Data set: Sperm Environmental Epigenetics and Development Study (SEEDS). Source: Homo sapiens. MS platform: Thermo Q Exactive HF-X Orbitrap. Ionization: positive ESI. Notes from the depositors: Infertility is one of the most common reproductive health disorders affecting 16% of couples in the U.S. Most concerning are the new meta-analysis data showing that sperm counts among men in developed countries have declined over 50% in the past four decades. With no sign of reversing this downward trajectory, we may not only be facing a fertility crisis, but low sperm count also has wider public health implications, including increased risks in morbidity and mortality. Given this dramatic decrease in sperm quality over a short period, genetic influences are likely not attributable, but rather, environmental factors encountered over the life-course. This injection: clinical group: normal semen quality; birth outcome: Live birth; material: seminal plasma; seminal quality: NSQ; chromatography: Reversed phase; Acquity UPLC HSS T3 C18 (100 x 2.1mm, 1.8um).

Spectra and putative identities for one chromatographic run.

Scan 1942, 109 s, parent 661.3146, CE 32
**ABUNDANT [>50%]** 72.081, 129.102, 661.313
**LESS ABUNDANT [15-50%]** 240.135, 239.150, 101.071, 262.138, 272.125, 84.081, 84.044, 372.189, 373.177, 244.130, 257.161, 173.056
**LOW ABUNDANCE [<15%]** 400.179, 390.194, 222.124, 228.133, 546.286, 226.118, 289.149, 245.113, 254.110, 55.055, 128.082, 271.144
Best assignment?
Likely formula C26H44N8O12 ([M+H]+, ion C26H45N8O12+). (p = 0.98).
Fragment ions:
661.313 = precursor
400.179 = C11H26N7O9+
390.194 = C10H28N7O9+
373.177 = C20H25N2O5+
372.189 = C15H26N5O6+
257.161 = C11H21N4O3+
254.110 = C6H16N5O6+
245.113 = C10H17N2O5+
239.150 = C11H19N4O2+
228.133 = C8H16N6O2+•
222.124 = C11H16N3O2+
173.056 = C6H9N2O4+
129.102 = C6H13N2O+
128.082 = C5H10N3O+
101.071 = C4H9N2O+
84.081 = C5H10N+
84.044 = C4H6NO+
72.081 = C4H10N+
55.055 = C4H7+
Chance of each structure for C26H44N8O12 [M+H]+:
CC(C)C(NC(=O)CNC(=O)C(N)CC(=O)O)C(=O)NC(CCC(N)=O)C(=O)NC(CCCCN)C(=O)NC(CC(=O)O)C(=O)O (in silico) 0.11
not listed 0.89

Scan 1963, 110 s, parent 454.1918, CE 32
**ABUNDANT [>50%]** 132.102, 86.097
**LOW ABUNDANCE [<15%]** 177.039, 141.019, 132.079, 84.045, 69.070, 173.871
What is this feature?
Best ion formula, uncertain: C18H32NO12+. (p = 0.82).
Fragment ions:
177.039 = C6H9O6+
141.019 = C6H5O4+
132.102 = C6H14NO2+
86.097 = C5H12N+

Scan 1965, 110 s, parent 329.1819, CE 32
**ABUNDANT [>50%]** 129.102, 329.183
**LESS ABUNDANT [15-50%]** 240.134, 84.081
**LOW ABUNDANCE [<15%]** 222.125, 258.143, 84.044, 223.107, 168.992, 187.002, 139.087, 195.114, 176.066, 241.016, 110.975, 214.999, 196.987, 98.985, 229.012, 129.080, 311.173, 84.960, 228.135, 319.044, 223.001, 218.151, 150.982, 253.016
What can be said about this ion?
The ion is C14H25N4O5+. (p = 1.00).
Fragment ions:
329.183 = precursor
240.134 = C11H18N3O3+ loss of C3H7NO2
223.107 = C11H15N2O3+
129.102 = C6H13N2O+
84.081 = C5H10N+
84.044 = C4H6NO+

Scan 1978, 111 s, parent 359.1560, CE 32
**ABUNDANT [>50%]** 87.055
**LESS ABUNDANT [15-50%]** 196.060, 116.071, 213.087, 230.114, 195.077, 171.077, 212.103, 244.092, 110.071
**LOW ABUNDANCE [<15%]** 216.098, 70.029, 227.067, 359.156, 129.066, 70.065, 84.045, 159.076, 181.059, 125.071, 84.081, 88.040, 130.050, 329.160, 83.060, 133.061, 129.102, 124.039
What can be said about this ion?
Likely formula C14H22N4O7 ([M+H]+, ion C14H23N4O7+). (p = 1.00).
Fragment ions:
359.156 = precursor
230.114 = C9H16N3O4+
227.067 = C9H11N2O5+
216.098 = C8H14N3O4+
213.087 = C9H13N2O4+
212.103 = C9H14N3O3+
196.060 = C9H10NO4+
195.077 = C9H11N2O3+
171.077 = C7H11N2O3+
159.076 = C6H11N2O3+
129.066 = C5H9N2O2+
125.071 = C6H9N2O+
116.071 = C5H10NO2+
110.071 = C5H8N3+
88.040 = C3H6NO2+
87.055 = C3H7N2O+
84.081 = C5H10N+
84.045 = C4H6NO+
70.065 = C4H8N+
70.029 = C3H4NO+
Chance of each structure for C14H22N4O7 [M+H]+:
Glu-Asn-Pro, NC(=O)CC(NC(=O)C(N)CCC(=O)O)C(=O)N1CCCC1C(=O)O 0.07
NC(=O)CC(NC(=O)CCC(N)C(=O)O)C(=O)N1CCCC1C(=O)O (in silico) 0.06
not listed 0.87

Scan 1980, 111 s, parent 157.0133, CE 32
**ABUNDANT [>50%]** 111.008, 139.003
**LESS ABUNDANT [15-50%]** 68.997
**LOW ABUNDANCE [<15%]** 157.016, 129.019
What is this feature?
Likely formula C6H4O5 ([M+H]+, ion C6H5O5+). (p = 0.92).
Fragment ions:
111.008 = C5H3O3+ loss of CH2O2
68.997 = C3HO2+ loss of C3H4O3
Chance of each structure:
2-hydroxy-6-oxopyran-4-carboxylic acid, O=C(O)c1cc(O)oc(=O)c1 as [M+H]+ 0.10
Citric acid, O=C(O)CC(O)(CC(=O)O)C(=O)O as [M+H-2H2O]+ 0.08
4-hydroxy-6-oxopyran-3-carboxylic acid, O=C(O)c1coc(=O)cc1O as [M+H]+ 0.07
not listed 0.75

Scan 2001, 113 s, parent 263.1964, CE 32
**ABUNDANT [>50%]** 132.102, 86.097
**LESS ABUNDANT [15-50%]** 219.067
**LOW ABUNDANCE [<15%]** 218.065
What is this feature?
The ion is C12H27N2O4+. Class: Carboxylic acids and derivatives. (p = 1.00).
Fragment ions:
132.102 = C6H14NO2+
86.097 = C5H12N+

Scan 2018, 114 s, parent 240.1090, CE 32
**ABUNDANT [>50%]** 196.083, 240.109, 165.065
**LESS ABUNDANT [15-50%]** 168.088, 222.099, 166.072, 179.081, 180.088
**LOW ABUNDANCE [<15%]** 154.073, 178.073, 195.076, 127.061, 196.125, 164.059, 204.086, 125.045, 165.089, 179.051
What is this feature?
Putatively Dihydrobiopterin (C9H13N5O3, [M+H]+): CC(O)C(O)C1=Nc2c([nH]c(N)nc2=O)NC1.
Fragment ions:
240.109 = precursor
222.099 = C9H12N5O2+ loss of H2O
196.083 = C7H10N5O2+ loss of C2H4O
180.088 = C7H10N5O+ loss of C2H4O2
178.073 = C7H8N5O+ loss of C2H6O2
168.088 = C6H10N5O+ loss of C3H4O2
166.072 = C6H8N5O+ (piece *C1=Nc2c([nH]c(N)nc2=O)NC1)
165.065 = C6H7N5O+•
154.073 = C5H8N5O+ loss of C4H6O2
127.061 = C4H7N4O+

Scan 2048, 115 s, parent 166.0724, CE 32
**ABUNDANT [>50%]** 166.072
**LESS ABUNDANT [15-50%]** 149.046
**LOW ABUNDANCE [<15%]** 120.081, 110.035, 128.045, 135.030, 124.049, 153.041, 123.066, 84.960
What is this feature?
The ion is C6H8N5O+. May be an in-source fragment. (p = 1.00).
Fragment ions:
166.072 = precursor
149.046 = C6H5N4O+ loss of NH3
135.030 = C5H3N4O+ loss of CH5N
110.035 = C4H4N3O+ loss of C2H4N2

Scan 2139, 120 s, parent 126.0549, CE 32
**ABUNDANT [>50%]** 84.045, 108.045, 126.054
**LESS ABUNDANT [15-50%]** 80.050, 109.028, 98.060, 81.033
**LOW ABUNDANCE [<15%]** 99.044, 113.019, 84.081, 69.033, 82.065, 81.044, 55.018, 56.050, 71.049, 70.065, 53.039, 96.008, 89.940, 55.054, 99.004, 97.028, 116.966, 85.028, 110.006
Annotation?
The ion is C6H8NO2+. May be an in-source fragment. (p = 1.00).
Fragment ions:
126.054 = precursor
109.028 = C6H5O2+ loss of NH3
108.045 = C6H6NO+ loss of H2O
99.044 = C5H7O2+ loss of HCN
98.060 = C5H8NO+ loss of CO
96.008 = C4H2NO2+ loss of C2H6
84.045 = C4H6NO+ loss of C2H2O
82.065 = C5H8N+ loss of CO2
81.033 = C5H5O+ loss of CH3NO
80.050 = C5H6N+ loss of CH2O2
71.049 = C4H7O+ loss of C2HNO
70.065 = C4H8N+ loss of C2O2
69.033 = C4H5O+ loss of C2H3NO
56.050 = C3H6N+ loss of C3H2O2
55.018 = C3H3O+ loss of C3H5NO
53.039 = C4H5+ loss of C2H3NO2

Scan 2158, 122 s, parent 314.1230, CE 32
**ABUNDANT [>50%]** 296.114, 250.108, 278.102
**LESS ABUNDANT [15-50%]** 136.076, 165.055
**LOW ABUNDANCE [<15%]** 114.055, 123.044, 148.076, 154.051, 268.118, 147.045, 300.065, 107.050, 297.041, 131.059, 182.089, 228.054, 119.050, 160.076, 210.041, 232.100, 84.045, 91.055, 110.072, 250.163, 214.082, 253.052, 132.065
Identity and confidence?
Likely formula C14H19NO7 ([M+H]+, ion C14H20NO7+). Class: Carboxylic acids and derivatives. (p = 0.95).
Fragment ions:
296.114 = C14H18NO6+ loss of H2O
278.102 = C14H16NO5+ loss of 2 H2O
268.118 = C13H18NO5+ loss of CH2O2
250.108 = C13H16NO4+ loss of CH2O2 + H2O
210.041 = C9H8NO5+
165.055 = C9H9O3+
160.076 = C10H10NO+
154.051 = C7H8NO3+
148.076 = C9H10NO+
147.045 = C9H7O2+
136.076 = C8H10NO+
132.065 = C5H10NO3+
123.044 = C7H7O2+
119.050 = C8H7O+
114.055 = C5H8NO2+
107.050 = C7H7O+
91.055 = C7H7+
84.045 = C4H6NO+
Chance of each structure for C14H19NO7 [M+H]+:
O=C(O)C(Cc1ccc(O)cc1)NCC1(O)OCC(O)C1O (in silico) 0.10
O=C(O)C(Cc1ccc(O)cc1)NCC(=O)C(O)C(O)CO (in silico) 0.07
not listed 0.83

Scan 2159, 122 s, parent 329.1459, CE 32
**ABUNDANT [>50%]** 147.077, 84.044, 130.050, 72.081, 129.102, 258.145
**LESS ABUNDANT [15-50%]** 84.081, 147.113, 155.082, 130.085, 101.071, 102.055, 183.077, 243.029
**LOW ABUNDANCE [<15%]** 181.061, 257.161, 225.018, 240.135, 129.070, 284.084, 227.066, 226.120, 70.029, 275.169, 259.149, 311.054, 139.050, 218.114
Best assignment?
The ion is C13H21N4O6+. (p = 1.00).
Fragment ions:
258.145 = C11H20N3O4+ loss of C2HNO2
257.161 = C11H21N4O3+ loss of C2O3
240.135 = C11H18N3O3+ loss of C2H3NO3
227.066 = C9H11N2O5+
218.114 = C8H16N3O4+
183.077 = C8H11N2O3+
181.061 = C8H9N2O3+
155.082 = C7H11N2O2+
147.113 = C6H15N2O2+
147.077 = C5H11N2O3+
139.050 = C6H7N2O2+
130.050 = C5H8NO3+
129.102 = C6H13N2O+
129.070 = C10H9+
102.055 = C4H8NO2+
101.071 = C4H9N2O+
84.081 = C5H10N+
84.044 = C4H6NO+
72.081 = C4H10N+
70.029 = C3H4NO+
Chance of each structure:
CC(NC(=O)C1CCC(=O)N1)C(=O)NC(CCC(N)=O)C(=O)O as [M+H]+ (in silico) 0.08
Glu-Ala-Gln, CC(NC(=O)C(N)CCC(=O)O)C(=O)NC(CCC(N)=O)C(=O)O as [M+H-H2O]+ 0.07
not listed 0.85

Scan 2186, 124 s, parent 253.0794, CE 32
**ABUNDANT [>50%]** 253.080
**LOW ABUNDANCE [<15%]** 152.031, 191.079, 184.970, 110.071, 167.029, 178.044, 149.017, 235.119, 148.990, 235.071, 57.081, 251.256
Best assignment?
The ion is C9H14N2NaO5+. This ion alone may not settle the call. (p = 0.98).
Fragment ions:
253.080 = precursor
191.079 = C8H12N2NaO2+ loss of CH2O3
152.031 = C5H7NNaO3+

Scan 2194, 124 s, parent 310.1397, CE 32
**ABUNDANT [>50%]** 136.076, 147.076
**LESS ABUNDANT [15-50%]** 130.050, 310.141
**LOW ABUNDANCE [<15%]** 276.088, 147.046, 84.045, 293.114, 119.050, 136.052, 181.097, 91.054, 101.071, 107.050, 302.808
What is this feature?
The ion is C14H20N3O5+. May be an in-source fragment. (p = 1.00).
Fragment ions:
310.141 = precursor
293.114 = C14H17N2O5+ loss of NH3
147.076 = C5H11N2O3+
136.076 = C8H10NO+
130.050 = C5H8NO3+
119.050 = C8H7O+
84.045 = C4H6NO+

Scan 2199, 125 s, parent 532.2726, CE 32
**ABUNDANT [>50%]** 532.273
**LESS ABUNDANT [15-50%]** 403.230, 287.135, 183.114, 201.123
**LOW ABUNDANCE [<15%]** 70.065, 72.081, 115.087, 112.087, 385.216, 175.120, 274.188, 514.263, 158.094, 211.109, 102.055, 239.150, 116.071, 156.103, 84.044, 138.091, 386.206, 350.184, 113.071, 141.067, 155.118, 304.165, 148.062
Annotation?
Likely formula C21H37N7O9 ([M+H]+, ion C21H38N7O9+). Class: Polypeptides. (p = 1.00).
Fragment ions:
532.273 = precursor
514.263 = C21H36N7O8+ loss of H2O
403.230 = C16H31N6O6+
304.165 = C16H22N3O3+
287.135 = C11H19N4O5+
274.188 = C11H24N5O3+
239.150 = C11H19N4O2+
201.123 = C9H17N2O3+
183.114 = C9H15N2O2+
155.118 = C8H15N2O+
148.062 = C6H6N5+
141.067 = C6H9N2O2+
116.071 = C5H10NO2+
115.087 = C5H11N2O+
113.071 = C5H9N2O+
112.087 = C5H10N3+
102.055 = C4H8NO2+
84.044 = C4H6NO+
72.081 = C4H10N+
70.065 = C4H8N+
Chance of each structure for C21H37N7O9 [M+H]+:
CC(C)C(NC(=O)C(N)CCC(=O)O)C(=O)NC(CCCNC(=N)N)C(=O)NC(CCC(=O)O)C(=O)O (in silico) 0.11
not listed 0.89

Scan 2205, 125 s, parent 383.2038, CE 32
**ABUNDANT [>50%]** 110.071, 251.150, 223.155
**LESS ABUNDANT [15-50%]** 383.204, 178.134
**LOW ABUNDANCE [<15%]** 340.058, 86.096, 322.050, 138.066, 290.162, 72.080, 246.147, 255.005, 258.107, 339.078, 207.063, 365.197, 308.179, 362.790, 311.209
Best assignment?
Likely formula C16H26N6O5 ([M+H]+, ion C16H27N6O5+). Class: Polypeptides. (p = 0.97).
Fragment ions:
383.204 = precursor
290.162 = C14H20N5O2+ loss of C2H7NO3
251.150 = C12H19N4O2+
178.134 = C10H16N3+
138.066 = C6H8N3O+
110.071 = C5H8N3+
86.096 = C5H12N+
72.080 = C4H10N+

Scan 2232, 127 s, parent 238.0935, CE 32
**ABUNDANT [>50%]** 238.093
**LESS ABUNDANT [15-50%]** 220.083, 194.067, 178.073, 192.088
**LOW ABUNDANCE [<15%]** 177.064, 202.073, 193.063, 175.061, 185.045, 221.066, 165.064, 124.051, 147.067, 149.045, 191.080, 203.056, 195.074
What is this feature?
Level 2: Biopterin | C9H11N5O3 | [M+H]+ | CC(O)C(O)c1cnc2[nH]c(=N)nc(O)c2n1.
Fragment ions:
238.093 = precursor
220.083 = C9H10N5O2+ loss of H2O
203.056 = C9H7N4O2+ loss of H2O + NH3
202.073 = C9H8N5O+ loss of 2 H2O
194.067 = C7H8N5O2+ loss of C2H4O
192.088 = C8H10N5O+ loss of CH2O2
185.045 = C9H5N4O+ loss of 2 H2O + NH3
178.073 = C7H8N5O+ loss of C2H4O2
177.064 = C7H7N5O+•
175.061 = C8H7N4O+ loss of CH5NO2
147.067 = C7H7N4+ loss of C2H5NO3
124.051 = C5H6N3O+

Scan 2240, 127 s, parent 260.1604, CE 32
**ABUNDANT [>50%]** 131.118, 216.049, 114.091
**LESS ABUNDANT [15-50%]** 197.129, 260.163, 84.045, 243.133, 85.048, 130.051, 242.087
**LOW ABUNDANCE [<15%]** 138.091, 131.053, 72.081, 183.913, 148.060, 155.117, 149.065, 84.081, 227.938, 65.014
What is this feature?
Likely formula C11H21N3O4 ([M+H]+, ion C11H22N3O4+). Class: Carboxylic acids and derivatives. (p = 0.97).
Fragment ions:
260.163 = precursor
197.129 = C10H17N2O2+ loss of CH5NO2
155.117 = C8H15N2O+
148.060 = C5H10NO4+
138.091 = C8H12NO+
131.118 = C6H15N2O+
130.051 = C5H8NO3+
114.091 = C6H12NO+
84.081 = C5H10N+
84.045 = C4H6NO+
72.081 = C4H10N+

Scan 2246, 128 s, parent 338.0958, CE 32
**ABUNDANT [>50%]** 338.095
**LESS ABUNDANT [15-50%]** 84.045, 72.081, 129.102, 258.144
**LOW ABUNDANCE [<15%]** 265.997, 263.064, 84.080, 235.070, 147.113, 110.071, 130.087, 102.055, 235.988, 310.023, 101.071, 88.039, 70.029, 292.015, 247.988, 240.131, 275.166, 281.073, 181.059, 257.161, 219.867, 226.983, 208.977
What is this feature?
The ion is C12H17N3NaO7+. This ion alone may not settle the call. (p = 0.98).
Fragment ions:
338.095 = precursor
263.064 = C10H12N2NaO5+ loss of C2H5NO2
235.070 = C9H12N2NaO4+
181.059 = C6H10N2NaO3+
147.113 = C6H15N2O2+
130.087 = C6H12NO2+
129.102 = C6H13N2O+
110.071 = C5H8N3+
102.055 = C4H8NO2+
101.071 = C4H9N2O+
88.039 = C3H6NO2+
84.080 = C5H10N+
84.045 = C4H6NO+
72.081 = C4H10N+
70.029 = C3H4NO+

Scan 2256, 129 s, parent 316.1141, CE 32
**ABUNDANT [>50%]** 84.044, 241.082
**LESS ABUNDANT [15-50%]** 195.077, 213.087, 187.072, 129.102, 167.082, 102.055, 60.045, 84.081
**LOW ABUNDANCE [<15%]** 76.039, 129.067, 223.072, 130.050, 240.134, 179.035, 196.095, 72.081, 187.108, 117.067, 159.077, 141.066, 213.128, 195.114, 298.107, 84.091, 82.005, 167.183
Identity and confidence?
The ion is C12H18N3O7+. (p = 1.00).
Fragment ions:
241.082 = C10H13N2O5+ loss of C2H5NO2
223.072 = C10H11N2O4+ loss of C2H7NO3
213.087 = C9H13N2O4+
195.077 = C9H11N2O3+
187.108 = C8H15N2O3+
187.072 = C7H11N2O4+
167.082 = C8H11N2O2+
130.050 = C5H8NO3+
129.102 = C6H13N2O+
129.067 = C5H9N2O2+
117.067 = C4H9N2O2+
102.055 = C4H8NO2+
84.081 = C5H10N+
84.044 = C4H6NO+
76.039 = C2H6NO2+
72.081 = C4H10N+
60.045 = C2H6NO+
Chance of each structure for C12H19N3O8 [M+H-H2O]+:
Glu-Glu-Gly, NC(CCC(=O)O)C(=O)NC(CCC(=O)O)C(=O)NCC(=O)O 0.21
not listed 0.79

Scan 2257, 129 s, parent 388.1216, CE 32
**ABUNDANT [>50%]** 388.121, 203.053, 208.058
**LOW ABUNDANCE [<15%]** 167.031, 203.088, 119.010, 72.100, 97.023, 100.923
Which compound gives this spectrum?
Likely formula C14H23NO10 ([M+Na]+, ion C14H23NNaO10+). (p = 0.99).
Fragment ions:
388.121 = precursor
208.058 = C8H11NNaO4+
203.053 = C6H12NaO6+
